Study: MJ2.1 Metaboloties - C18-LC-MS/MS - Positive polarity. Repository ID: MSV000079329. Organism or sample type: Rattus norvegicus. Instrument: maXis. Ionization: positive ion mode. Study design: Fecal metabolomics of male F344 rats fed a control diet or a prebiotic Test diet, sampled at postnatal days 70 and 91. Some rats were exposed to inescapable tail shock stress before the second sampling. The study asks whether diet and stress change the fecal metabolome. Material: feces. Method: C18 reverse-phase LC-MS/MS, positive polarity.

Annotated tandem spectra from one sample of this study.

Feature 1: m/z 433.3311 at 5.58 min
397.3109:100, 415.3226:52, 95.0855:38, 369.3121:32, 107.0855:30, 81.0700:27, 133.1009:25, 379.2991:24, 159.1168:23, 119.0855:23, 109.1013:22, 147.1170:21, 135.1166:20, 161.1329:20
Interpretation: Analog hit: Deoxycholic acid | CC(CCC(=O)O)C1CCC2C3CCC4CC(O)CCC4(C)C3CC(O)C12C | [M+H-H2O]+ | delta +58.0419 | +C3H6O. (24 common, 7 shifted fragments) Ion formula C27H45O4+. The formula is firmer than the structure.
Peaks: 415.3226 C27H43O3+ loss of H2O | 397.3109 C27H41O2+ loss of 2 H2O | 379.2991 C27H39O+ loss of 3 H2O | 161.1329 C12H17+ | 159.1168 C12H15+ | 147.1170 C11H15+ | 135.1166 C10H15+ | 133.1009 C10H13+ | 119.0855 C9H11+ | 109.1013 C8H13+ | 107.0855 C8H11+ | 95.0855 C7H11+ | 81.0700 C6H9+

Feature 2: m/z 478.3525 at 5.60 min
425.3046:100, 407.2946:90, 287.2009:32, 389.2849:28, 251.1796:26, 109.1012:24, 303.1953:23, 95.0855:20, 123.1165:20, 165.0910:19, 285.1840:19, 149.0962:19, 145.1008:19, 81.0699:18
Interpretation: C28H48NO5+; most likely C28H44O5 as [M+NH4]+. No structure assigned. Likely class: Steroids and steroid derivatives.
Peaks: 425.3046 C28H41O3+ loss of 2 H2O + NH3 | 407.2946 C28H39O2+ loss of H9NO3 | 389.2849 C28H37O+ loss of H11NO4 | 303.1953 C19H27O3+ loss of C9H21NO2 | 287.2009 C19H27O2+ loss of C9H21NO3 | 251.1796 C19H23+ | 165.0910 C10H13O2+ | 149.0962 C10H13O+ | 145.1008 C11H13+ | 123.1165 C9H15+ | 109.1012 C8H13+ | 95.0855 C7H11+ | 81.0699 C6H9+

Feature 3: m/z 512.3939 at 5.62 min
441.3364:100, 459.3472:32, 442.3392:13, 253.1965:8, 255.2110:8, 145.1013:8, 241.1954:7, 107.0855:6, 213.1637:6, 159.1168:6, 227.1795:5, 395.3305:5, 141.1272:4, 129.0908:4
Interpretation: Level 3: related to the [M+NH4]+ ion of trihydroxycholestanoic acid, CC(CCCC(C)C1CCC2C3C(O)CC4CC(O)CCC4(C)C3CC(O)C12C)C(=O)O, with +C2H4O (+44.0262 Da). 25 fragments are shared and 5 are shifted. That gives C29H50O6 ([M+NH4]+). The link is tentative.
Peaks: 459.3472 C29H47O4+ loss of 2 H2O + NH3 | 441.3364 C29H45O3+ loss of H9NO3 | 255.2110 C19H27+ | 241.1954 C18H25+ | 227.1795 C17H23+ | 213.1637 C16H21+ | 159.1168 C12H15+ | 145.1013 C11H13+ | 141.1272 C9H17O+ | 107.0855 C8H11+

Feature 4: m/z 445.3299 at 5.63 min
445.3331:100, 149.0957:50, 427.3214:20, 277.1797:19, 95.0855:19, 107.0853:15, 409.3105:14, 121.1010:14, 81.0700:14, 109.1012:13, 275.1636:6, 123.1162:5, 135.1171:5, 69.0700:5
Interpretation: Composition C28H45O4+; not identified further.
Peaks: 445.3331 C28H45O4+ (precursor) | 427.3214 C28H43O3+ loss of H2O | 409.3105 C28H41O2+ loss of 2 H2O | 277.1797 C17H25O3+ loss of C11H20O | 275.1636 C17H23O3+ loss of C11H22O | 149.0957 C10H13O+ | 135.1171 C10H15+ | 123.1162 C9H15+ | 121.1010 C9H13+ | 109.1012 C8H13+ | 107.0853 C8H11+ | 95.0855 C7H11+ | 81.0700 C6H9+ | 69.0700 C5H9+

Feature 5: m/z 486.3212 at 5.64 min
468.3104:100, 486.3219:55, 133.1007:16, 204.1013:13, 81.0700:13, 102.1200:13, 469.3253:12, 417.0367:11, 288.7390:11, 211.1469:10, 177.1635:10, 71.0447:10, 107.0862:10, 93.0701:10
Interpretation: Best ion formula, uncertain: C29H44NO5+.
Peaks: 486.3219 C29H44NO5+ (precursor) | 468.3104 C29H42NO4+ loss of H2O | 204.1013 C12H14NO2+ | 177.1635 C13H21+ | 133.1007 C10H13+ | 107.0862 C8H11+ | 93.0701 C7H9+ | 81.0700 C6H9+

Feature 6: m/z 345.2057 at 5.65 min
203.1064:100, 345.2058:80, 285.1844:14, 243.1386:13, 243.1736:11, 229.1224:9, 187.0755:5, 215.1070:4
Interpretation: C21H29O4+; most likely C21H28O4 as [M+H]+. No structure assigned. Likely class: Prenol lipids.
Candidates for C21H28O4 [M+H]+, with the chance of each: 0.13 COC(=O)C1(C)CCCC2(C)c3cc(O)c(C(C)C)cc3C(=O)CC12 | 0.10 COC(=O)C1(C)CCCC2(C)c3cc(OC)c(C(C)=O)cc3CCC12 | 0.05 COC(=O)C1(C)CCCC2(C)c3ccc(C(C)C)cc3OC(=O)CC12 | 0.72 something else
Peaks: 345.2058 C21H29O4+ (precursor) | 285.1844 C19H25O2+ loss of C2H4O2 | 243.1736 C17H23O+ loss of C4H6O3 | 243.1386 C16H19O2+ loss of C5H10O2 | 229.1224 C15H17O2+ loss of C6H12O2 | 215.1070 C14H15O2+ loss of C7H14O2 | 203.1064 C13H15O2+ loss of C8H14O2 | 187.0755 C12H11O2+ loss of C9H18O2

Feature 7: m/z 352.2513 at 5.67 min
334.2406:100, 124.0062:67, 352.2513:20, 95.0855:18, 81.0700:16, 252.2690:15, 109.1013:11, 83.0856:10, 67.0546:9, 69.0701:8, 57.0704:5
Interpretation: C17H38NO4S+; most likely C17H37NO4S as [M+H]+. No structure assigned. Likely class: Organic sulfonic acids and derivatives.
Candidates for C17H37NO4S [M+H]+, with the chance of each: 0.30 Capnine, CC(C)CCCCCCCCCCCC(O)C(N)CS(=O)(=O)O | 0.08 CCCCCCCCCCCCCCC(O)C(N)CS(=O)(=O)O (in silico) | 0.62 something else
Peaks: 352.2513 C17H38NO4S+ (precursor) | 334.2406 C17H36NO3S+ loss of H2O | 252.2690 C17H34N+ loss of H4O4S | 124.0062 C2H6NO3S+ | 109.1013 C8H13+ | 95.0855 C7H11+ | 83.0856 C6H11+ | 81.0700 C6H9+ | 69.0701 C5H9+ | 67.0546 C5H7+ | 57.0704 C4H9+

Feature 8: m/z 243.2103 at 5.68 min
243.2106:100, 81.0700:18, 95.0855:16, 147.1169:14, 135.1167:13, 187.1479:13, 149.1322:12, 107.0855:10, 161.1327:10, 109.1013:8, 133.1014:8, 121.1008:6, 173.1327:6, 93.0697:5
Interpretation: Composition C18H27+; not identified further.
Peaks: 243.2106 C18H27+ (precursor) | 187.1479 C14H19+ loss of C4H8 | 173.1327 C13H17+ loss of C5H10 | 161.1327 C12H17+ loss of C6H10 | 149.1322 C11H17+ loss of C7H10 | 147.1169 C11H15+ loss of C7H12 | 135.1167 C10H15+ loss of C8H12 | 133.1014 C10H13+ loss of C8H14 | 121.1008 C9H13+ loss of C9H14 | 109.1013 C8H13+ loss of C10H14 | 107.0855 C8H11+ loss of C10H16 | 95.0855 C7H11+ loss of C11H16 | 93.0697 C7H9+ loss of C11H18 | 81.0700 C6H9+ loss of C12H18

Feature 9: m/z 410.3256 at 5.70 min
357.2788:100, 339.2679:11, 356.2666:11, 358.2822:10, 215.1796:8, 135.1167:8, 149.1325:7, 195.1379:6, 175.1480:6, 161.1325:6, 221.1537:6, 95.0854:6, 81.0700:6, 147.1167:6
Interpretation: ChenoDeoxyCholic acid, CC(CCC(=O)O)C1CCC2C3C(O)CC4CC(O)CCC4(C)C3CCC12C or a close isomer (C24H40O4, [M+NH4]+). Likely class: Steroids and steroid derivatives.
Candidates for C24H40O4 [M+NH4]+, with the chance of each: 0.30 Deoxycholic acid, CC(CCC(=O)O)C1CCC2C3CCC4CC(O)CCC4(C)C3CC(O)C12C | 0.11 ChenoDeoxyCholic acid, CC(CCC(=O)O)C1CCC2C3C(O)CC4CC(O)CCC4(C)C3CCC12C | 0.09 Hyodeoxycholic acid, CC(CCC(=O)O)C1CCC2C3CC(O)C4CC(O)CCC4(C)C3CCC12C | 0.05 11beta,12beta-Dihydroxy-5beta-cholan-24-oic Acid, CC(CCC(=O)O)C1CCC2C3CCC4CCCCC4(C)C3C(O)C(O)C12C | 0.05 CC(CCC(=O)O)C1CCC2C3CCC4CC(O)CCC4(C)C3C(O)CC12C | 0.40 something else
Peaks: 357.2788 C24H37O2+ loss of 2 H2O + NH3 | 339.2679 C24H35O+ loss of H9NO3 | 221.1537 C14H21O2+ loss of C10H23NO2 | 215.1796 C16H23+ loss of C8H21NO4 | 195.1379 C12H19O2+ | 175.1480 C13H19+ | 161.1325 C12H17+ | 149.1325 C11H17+ | 147.1167 C11H15+ | 135.1167 C10H15+ | 95.0854 C7H11+ | 81.0700 C6H9+

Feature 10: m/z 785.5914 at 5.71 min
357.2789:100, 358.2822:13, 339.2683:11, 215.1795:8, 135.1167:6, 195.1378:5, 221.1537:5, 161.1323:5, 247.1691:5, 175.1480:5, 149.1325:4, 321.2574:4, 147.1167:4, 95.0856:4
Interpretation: Composition C48H81O8+; not identified further. Likely class: Steroids and steroid derivatives.
Candidates for C24H40O4 [2M+H]+, with the chance of each: 0.30 Deoxycholic acid, CC(CCC(=O)O)C1CCC2C3CCC4CC(O)CCC4(C)C3CC(O)C12C | 0.13 ChenoDeoxyCholic acid, CC(CCC(=O)O)C1CCC2C3C(O)CC4CC(O)CCC4(C)C3CCC12C | 0.05 Hyodeoxycholic acid, CC(CCC(=O)O)C1CCC2C3CC(O)C4CC(O)CCC4(C)C3CCC12C | 0.04 CC(CCC(=O)O)C1CCC2C3CCC4CC(O)CCC4(C)C3C(O)CC12C | 0.03 1beta,3alpha-Dihydroxy-5beta-cholan-24-oic Acid, CC(CCC(=O)O)C1CCC2C3CCC4CC(O)CC(O)C4(C)C3CCC12C | 0.45 something else
Peaks: 357.2789 C24H37O2+ | 339.2683 C24H35O+ | 321.2574 C24H33+ | 247.1691 C16H23O2+ | 221.1537 C14H21O2+ | 215.1795 C16H23+ | 195.1378 C12H19O2+ | 175.1480 C13H19+ | 161.1323 C12H17+ | 149.1325 C11H17+ | 147.1167 C11H15+ | 135.1167 C10H15+ | 95.0856 C7H11+

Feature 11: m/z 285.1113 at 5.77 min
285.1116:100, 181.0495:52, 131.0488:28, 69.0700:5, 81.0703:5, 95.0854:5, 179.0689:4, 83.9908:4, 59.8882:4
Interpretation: C17H17O4+; most likely C17H16O4 as [M+H]+. No structure assigned. Likely class: Flavonoids.
Peaks: 285.1116 C17H17O4+ (precursor) | 181.0495 C9H9O4+ loss of C8H8 | 131.0488 C9H7O+ loss of C8H10O3 | 95.0854 C7H11+ loss of C10H6O4 | 81.0703 C6H9+ | 69.0700 C5H9+

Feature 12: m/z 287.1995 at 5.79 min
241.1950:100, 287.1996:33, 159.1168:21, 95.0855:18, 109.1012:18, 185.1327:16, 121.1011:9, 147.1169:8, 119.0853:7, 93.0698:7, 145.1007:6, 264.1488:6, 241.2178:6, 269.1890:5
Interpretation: Composition C19H27O2+; not identified further.
Peaks: 287.1996 C19H27O2+ (precursor) | 269.1890 C19H25O+ loss of H2O | 241.1950 C18H25+ loss of CH2O2 | 185.1327 C14H17+ loss of C5H10O2 | 159.1168 C12H15+ loss of C7H12O2 | 147.1169 C11H15+ loss of C8H12O2 | 145.1007 C11H13+ loss of C8H14O2 | 121.1011 C9H13+ loss of C10H14O2 | 119.0853 C9H11+ loss of C10H16O2 | 109.1012 C8H13+ loss of C11H14O2 | 95.0855 C7H11+ loss of C12H16O2 | 93.0698 C7H9+ loss of C12H18O2

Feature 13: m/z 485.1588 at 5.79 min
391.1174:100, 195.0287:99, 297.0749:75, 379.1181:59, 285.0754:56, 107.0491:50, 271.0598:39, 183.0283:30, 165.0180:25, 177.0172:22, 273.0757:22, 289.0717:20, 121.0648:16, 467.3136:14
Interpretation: C29H25O7+; most likely C29H24O7 as [M+H]+. No structure assigned. Likely class: Diarylheptanoids.
Peaks: 391.1174 C23H19O6+ loss of C6H6O | 379.1181 C22H19O6+ loss of C7H6O | 297.0749 C17H13O5+ loss of C12H12O2 | 289.0717 C15H13O6+ loss of C14H12O | 285.0754 C16H13O5+ | 273.0757 C15H13O5+ | 271.0598 C15H11O5+ | 195.0287 C9H7O5+ | 183.0283 C8H7O5+ | 177.0172 C9H5O4+ | 165.0180 C8H5O4+ | 121.0648 C8H9O+ | 107.0491 C7H7O+

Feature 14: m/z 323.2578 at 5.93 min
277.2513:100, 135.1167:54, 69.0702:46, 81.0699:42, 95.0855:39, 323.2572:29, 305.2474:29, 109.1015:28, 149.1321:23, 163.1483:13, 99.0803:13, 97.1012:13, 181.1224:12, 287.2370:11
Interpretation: C20H35O3+; most likely C20H34O3 as [M+H]+. No structure assigned. Likely class: Prenol lipids.
Candidates for C20H34O3 [M+H]+, with the chance of each: 0.12 Imbricatolic Acid, C=C1CCC2C(C)(C(=O)O)CCCC2(C)C1CCC(C)CCO | 0.88 something else
Peaks: 323.2572 C20H35O3+ (precursor) | 305.2474 C20H33O2+ loss of H2O | 287.2370 C20H31O+ loss of 2 H2O | 277.2513 C19H33O+ loss of CH2O2 | 181.1224 C11H17O2+ loss of C9H18O | 163.1483 C12H19+ loss of C8H16O3 | 149.1321 C11H17+ loss of C9H18O3 | 135.1167 C10H15+ loss of C10H20O3 | 109.1015 C8H13+ | 99.0803 C6H11O+ | 97.1012 C7H13+ | 95.0855 C7H11+ | 81.0699 C6H9+ | 69.0702 C5H9+

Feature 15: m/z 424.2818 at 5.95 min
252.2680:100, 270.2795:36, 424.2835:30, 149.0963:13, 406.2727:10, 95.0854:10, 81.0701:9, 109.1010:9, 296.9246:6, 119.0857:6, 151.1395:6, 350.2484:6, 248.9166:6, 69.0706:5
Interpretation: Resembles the [M+H]+ spectrum of LPE O-16:1 (m/z 438.2979); the precursor differs by -CH2. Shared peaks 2, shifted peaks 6. That gives C20H42NO6P ([M+H]+). Most simply one CH2 fewer (demethylated form or lower homolog), position undetermined. Treat the relationship as a lead only.
Peaks: 424.2835 C20H43NO6P+ (precursor) | 406.2727 C20H41NO5P+ loss of H2O | 270.2795 C17H36NO+ loss of C3H7O5P | 252.2680 C17H34N+ loss of C3H9O6P | 95.0854 C7H11+ | 81.0701 C6H9+ | 69.0706 C5H9+

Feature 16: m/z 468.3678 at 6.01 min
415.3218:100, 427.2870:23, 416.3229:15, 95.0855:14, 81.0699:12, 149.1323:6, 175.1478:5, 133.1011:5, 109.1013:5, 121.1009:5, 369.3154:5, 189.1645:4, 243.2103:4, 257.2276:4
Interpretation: C27H50NO5+; most likely C27H46O5 as [M+NH4]+. No structure assigned. Likely class: Steroids and steroid derivatives.
Peaks: 415.3218 C27H43O3+ loss of 2 H2O + NH3 | 369.3154 C26H41O+ loss of CH9NO4 | 257.2276 C19H29+ | 243.2103 C18H27+ | 189.1645 C14H21+ | 175.1478 C13H19+ | 149.1323 C11H17+ | 133.1011 C10H13+ | 121.1009 C9H13+ | 109.1013 C8H13+ | 95.0855 C7H11+ | 81.0699 C6H9+

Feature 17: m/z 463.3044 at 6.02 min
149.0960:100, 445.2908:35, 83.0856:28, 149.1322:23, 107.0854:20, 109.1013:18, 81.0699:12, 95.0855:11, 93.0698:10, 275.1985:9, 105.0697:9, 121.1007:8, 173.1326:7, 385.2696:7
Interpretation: Composition C27H43O6+; not identified further.
Peaks: 173.1326 C13H17+ | 149.1322 C11H17+ | 149.0960 C10H13O+ | 121.1007 C9H13+ | 109.1013 C8H13+ | 107.0854 C8H11+ | 105.0697 C8H9+ | 95.0855 C7H11+ | 93.0698 C7H9+ | 83.0856 C6H11+ | 81.0699 C6H9+

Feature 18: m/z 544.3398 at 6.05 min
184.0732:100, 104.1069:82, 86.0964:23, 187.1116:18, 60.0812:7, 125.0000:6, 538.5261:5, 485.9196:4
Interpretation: LPC 20:4, C28H50NO7P, [M+H]+; lysophosphatidylcholine by its class-specific fragments.
Peaks: 187.1116 C13H15O+ | 184.0732 C5H15NO4P+ | 125.0000 C2H6O4P+ | 104.1069 C5H14NO+ | 86.0964 C5H12N+ | 60.0812 C3H10N+

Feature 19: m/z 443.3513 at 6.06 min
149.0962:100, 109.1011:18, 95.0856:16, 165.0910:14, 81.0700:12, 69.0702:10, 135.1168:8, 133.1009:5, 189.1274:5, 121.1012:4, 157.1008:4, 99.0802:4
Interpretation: Composition C29H47O3+; not identified further. Likely class: Prenol lipids.
Peaks: 189.1274 C13H17O+ | 165.0910 C10H13O2+ | 157.1008 C12H13+ | 149.0962 C10H13O+ | 135.1168 C10H15+ | 133.1009 C10H13+ | 121.1012 C9H13+ | 109.1011 C8H13+ | 99.0802 C6H11O+ | 95.0856 C7H11+ | 81.0700 C6H9+ | 69.0702 C5H9+

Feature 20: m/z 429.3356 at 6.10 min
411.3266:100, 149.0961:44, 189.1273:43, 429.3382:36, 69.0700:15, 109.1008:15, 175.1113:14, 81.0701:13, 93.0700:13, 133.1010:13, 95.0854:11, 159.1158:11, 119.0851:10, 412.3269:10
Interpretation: Composition C28H45O3+; not identified further.
Candidates for C28H44O3 [M+H]+, with the chance of each: 0.06 Ergosterol peroxide, CC(C)C(C)C=CC(C)C1CCC2C1(C)CCC1C23C=CC2(CC(O)CCC12C)OO3 | 0.05 4-carboxyzymosterol, CC(C)=CCCC(C)C1CCC2C3=C(CCC21C)C1(C)CCC(O)C(C(=O)O)C1CC3 | 0.03 C=C(CCC(C)C1CCC2C3C(=O)C=C4CC(O)CCC4(C)C3CCC12C)C(C)(C)O | 0.86 something else
Peaks: 429.3382 C28H45O3+ (precursor) | 411.3266 C28H43O2+ loss of H2O | 189.1273 C13H17O+ | 175.1113 C12H15O+ | 159.1158 C12H15+ | 149.0961 C10H13O+ | 133.1010 C10H13+ | 119.0851 C9H11+ | 109.1008 C8H13+ | 95.0854 C7H11+ | 93.0700 C7H9+ | 81.0701 C6H9+ | 69.0700 C5H9+

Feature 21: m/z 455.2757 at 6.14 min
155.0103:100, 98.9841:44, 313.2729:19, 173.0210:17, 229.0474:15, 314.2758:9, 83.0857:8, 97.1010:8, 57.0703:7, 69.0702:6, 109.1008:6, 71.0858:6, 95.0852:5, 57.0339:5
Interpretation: C21H44O8P+; most likely C21H43O8P as [M+H]+. No structure assigned. Likely class: Glycerophospholipids.
Peaks: 313.2729 C19H37O3+ loss of C2H7O5P | 229.0474 C6H14O7P+ | 173.0210 C3H10O6P+ | 155.0103 C3H8O5P+ | 109.1008 C8H13+ | 98.9841 H4O4P+ | 97.1010 C7H13+ | 95.0852 C7H11+ | 83.0857 C6H11+ | 71.0858 C5H11+ | 69.0702 C5H9+ | 57.0703 C4H9+ | 57.0339 C3H5O+

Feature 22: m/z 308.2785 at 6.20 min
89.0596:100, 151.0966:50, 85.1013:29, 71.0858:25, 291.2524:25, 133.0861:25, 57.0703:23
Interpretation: C16H38NO4+; most likely C16H34O4 as [M+NH4]+. No structure assigned. Likely class: Organooxygen compounds.
Candidates for C16H34O4 [M+NH4]+, with the chance of each: 0.49 2-[2-(2-decoxyethoxy)ethoxy]ethanol, CCCCCCCCCCOCCOCCOCCO | 0.14 2-[2-[2-(8-methylnonoxy)ethoxy]ethoxy]ethanol, CC(C)CCCCCCCOCCOCCOCCO | 0.06 2-[2-[2-(3-methylnonoxy)ethoxy]ethoxy]ethanol, CCCCCCC(C)CCOCCOCCOCCO | 0.04 2-[2-[2-(7-methylnonoxy)ethoxy]ethoxy]ethanol, CCC(C)CCCCCCOCCOCCOCCO | 0.27 something else
Peaks: 291.2524 C16H35O4+ loss of NH3 | 151.0966 C6H15O4+ loss of C10H23N | 85.1013 C6H13+ | 71.0858 C5H11+ | 57.0703 C4H9+

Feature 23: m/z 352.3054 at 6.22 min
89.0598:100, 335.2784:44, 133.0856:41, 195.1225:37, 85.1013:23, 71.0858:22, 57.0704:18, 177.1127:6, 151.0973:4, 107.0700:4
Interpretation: C18H42NO5+; most likely C18H38O5 as [M+NH4]+. No structure assigned. Likely class: Organooxygen compounds.
Candidates for C18H38O5 [M+NH4]+, with the chance of each: 0.37 2-[2-[2-(2-decoxyethoxy)ethoxy]ethoxy]ethanol, CCCCCCCCCCOCCOCCOCCOCCO | 0.05 2-[2-[2-[2-(8-methylnonoxy)ethoxy]ethoxy]ethoxy]ethanol, CC(C)CCCCCCCOCCOCCOCCOCCO | 0.58 something else
Peaks: 335.2784 C18H39O5+ loss of NH3 | 195.1225 C8H19O5+ loss of C10H23N | 151.0973 C6H15O4+ | 107.0700 C4H11O3+ | 85.1013 C6H13+ | 71.0858 C5H11+ | 57.0704 C4H9+

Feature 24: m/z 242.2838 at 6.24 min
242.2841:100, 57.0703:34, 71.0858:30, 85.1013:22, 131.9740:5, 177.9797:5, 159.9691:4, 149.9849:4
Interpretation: Composition C16H36N+; not identified further. Likely class: Organonitrogen compounds.
Peaks: 242.2841 C16H36N+ (precursor) | 85.1013 C6H13+ loss of C10H23N | 71.0858 C5H11+ loss of C11H25N | 57.0703 C4H9+ loss of C12H27N

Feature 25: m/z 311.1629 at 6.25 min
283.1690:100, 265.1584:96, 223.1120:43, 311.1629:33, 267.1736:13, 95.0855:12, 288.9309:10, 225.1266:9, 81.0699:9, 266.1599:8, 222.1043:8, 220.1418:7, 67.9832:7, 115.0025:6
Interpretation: Composition C20H23O3+; not identified further.
Peaks: 311.1629 C20H23O3+ (precursor) | 283.1690 C19H23O2+ loss of CO | 267.1736 C19H23O+ loss of CO2 | 265.1584 C19H21O+ loss of CH2O2 | 225.1266 C16H17O+ loss of C4H6O2 | 223.1120 C16H15O+ loss of C4H8O2 | 95.0855 C7H11+ | 81.0699 C6H9+

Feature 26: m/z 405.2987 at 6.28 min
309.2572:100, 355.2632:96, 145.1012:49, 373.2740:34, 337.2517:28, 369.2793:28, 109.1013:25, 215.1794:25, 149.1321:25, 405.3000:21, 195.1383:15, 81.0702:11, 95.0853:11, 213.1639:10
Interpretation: Formula C25H40O4, ion [M+H]+. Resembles methyl (3alpha)-3-hydroxy-12-oxocholan-24-oate (COC(=O)CCC(C)C1CCC2C3CCC4CC(O)CCC4(C)C3CC(=O)C12C) but not peak for peak; possibly an isomer. Compound class: Lipids and lipid-like molecules / Steroids and steroid derivatives.
Peaks: 405.3000 C25H41O4+ (precursor) | 373.2740 C24H37O3+ loss of CH4O | 369.2793 C25H37O2+ loss of 2 H2O | 355.2632 C24H35O2+ loss of CH6O2 | 337.2517 C24H33O+ loss of CH8O3 | 309.2572 C23H33+ loss of C2H8O4 | 215.1794 C16H23+ loss of C9H18O4 | 213.1639 C16H21+ loss of C9H20O4 | 149.1321 C11H17+ | 145.1012 C11H13+ | 109.1013 C8H13+ | 95.0853 C7H11+ | 81.0702 C6H9+

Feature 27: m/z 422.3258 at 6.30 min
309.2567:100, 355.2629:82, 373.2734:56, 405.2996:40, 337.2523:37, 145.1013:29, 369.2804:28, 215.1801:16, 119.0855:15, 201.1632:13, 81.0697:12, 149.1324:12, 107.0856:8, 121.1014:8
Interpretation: Composition C25H44NO4+; not identified further. Likely class: Steroids and steroid derivatives.
Peaks: 405.2996 C25H41O4+ loss of NH3 | 373.2734 C24H37O3+ loss of CH7NO | 369.2804 C25H37O2+ loss of 2 H2O + NH3 | 355.2629 C24H35O2+ loss of CH9NO2 | 337.2523 C24H33O+ loss of CH11NO3 | 309.2567 C23H33+ loss of C2H11NO4 | 215.1801 C16H23+ | 201.1632 C15H21+ | 149.1324 C11H17+ | 145.1013 C11H13+ | 121.1014 C9H13+ | 119.0855 C9H11+ | 107.0856 C8H11+ | 81.0697 C6H9+

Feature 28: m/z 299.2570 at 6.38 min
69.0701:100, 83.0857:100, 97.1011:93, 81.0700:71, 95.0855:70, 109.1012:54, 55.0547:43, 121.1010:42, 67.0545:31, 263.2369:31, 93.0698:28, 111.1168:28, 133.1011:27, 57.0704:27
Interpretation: Composition C18H35O3+; not identified further.
Peaks: 263.2369 C18H31O+ loss of 2 H2O | 133.1011 C10H13+ loss of C8H22O3 | 121.1010 C9H13+ loss of C9H22O3 | 111.1168 C8H15+ loss of C10H20O3 | 109.1012 C8H13+ loss of C10H22O3 | 97.1011 C7H13+ | 95.0855 C7H11+ | 93.0698 C7H9+ | 83.0857 C6H11+ | 81.0700 C6H9+ | 69.0701 C5H9+ | 67.0545 C5H7+ | 57.0704 C4H9+ | 55.0547 C4H7+

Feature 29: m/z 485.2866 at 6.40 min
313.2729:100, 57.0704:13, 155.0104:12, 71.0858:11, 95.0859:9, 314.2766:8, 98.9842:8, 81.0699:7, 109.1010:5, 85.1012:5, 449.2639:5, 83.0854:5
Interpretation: Level 3: C22H45O9P | [M+H]+ | LPG 16:0 or isomer. (lysophosphatidylglycerol).
Peaks: 449.2639 C22H42O7P+ loss of 2 H2O | 313.2729 C19H37O3+ loss of C3H9O6P | 155.0104 C3H8O5P+ | 109.1010 C8H13+

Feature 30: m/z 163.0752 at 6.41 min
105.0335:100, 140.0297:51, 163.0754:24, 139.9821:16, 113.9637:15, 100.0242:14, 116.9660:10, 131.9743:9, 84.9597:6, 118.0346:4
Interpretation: Composition C10H11O2+; not identified further. May be an in-source fragment.
Peaks: 163.0754 C10H11O2+ (precursor) | 105.0335 C7H5O+ loss of C3H6O

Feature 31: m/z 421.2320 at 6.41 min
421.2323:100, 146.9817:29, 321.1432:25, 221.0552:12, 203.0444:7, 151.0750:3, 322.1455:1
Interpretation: C18H39NaO7P+; most likely C18H39O7P as [M+Na]+. No structure assigned. Likely class: Organic phosphoric acids and derivatives.
Candidates for C18H39O7P [M+Na]+, with the chance of each: 0.17 Tri(butoxyethyl)phosphate, CCCCOCCOP(=O)(OCCOCCCC)OCCOCCCC | 0.83 something else
Peaks: 421.2323 C18H39NaO7P+ (precursor) | 321.1432 C12H27NaO6P+ loss of C6H12O | 221.0552 C6H15NaO5P+ | 203.0444 C6H13NaO4P+ | 151.0750 C9H11O2+ | 146.9817 C2H5NaO4P+

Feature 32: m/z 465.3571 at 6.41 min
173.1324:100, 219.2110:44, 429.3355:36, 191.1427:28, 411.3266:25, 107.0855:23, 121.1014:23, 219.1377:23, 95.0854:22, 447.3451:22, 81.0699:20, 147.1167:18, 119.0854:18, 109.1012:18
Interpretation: Composition C28H49O5+; not identified further.
Peaks: 447.3451 C28H47O4+ loss of H2O | 429.3355 C28H45O3+ loss of 2 H2O | 411.3266 C28H43O2+ loss of 3 H2O | 219.2110 C16H27+ | 219.1377 C14H19O2+ | 191.1427 C13H19O+ | 173.1324 C13H17+ | 147.1167 C11H15+ | 121.1014 C9H13+ | 119.0854 C9H11+ | 109.1012 C8H13+ | 107.0855 C8H11+ | 95.0854 C7H11+ | 81.0699 C6H9+

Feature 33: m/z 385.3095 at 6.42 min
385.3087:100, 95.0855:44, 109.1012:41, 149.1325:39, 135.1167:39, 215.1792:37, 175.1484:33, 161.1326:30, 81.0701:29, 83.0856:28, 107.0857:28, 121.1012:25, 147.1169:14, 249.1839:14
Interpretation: Composition C26H41O2+; not identified further. Likely class: Steroids and steroid derivatives.
Peaks: 385.3087 C26H41O2+ (precursor) | 249.1839 C16H25O2+ loss of C10H16 | 215.1792 C16H23+ loss of C10H18O2 | 175.1484 C13H19+ | 161.1326 C12H17+ | 149.1325 C11H17+ | 147.1169 C11H15+ | 135.1167 C10H15+ | 121.1012 C9H13+ | 109.1012 C8H13+ | 107.0857 C8H11+ | 95.0855 C7H11+ | 83.0856 C6H11+ | 81.0701 C6H9+
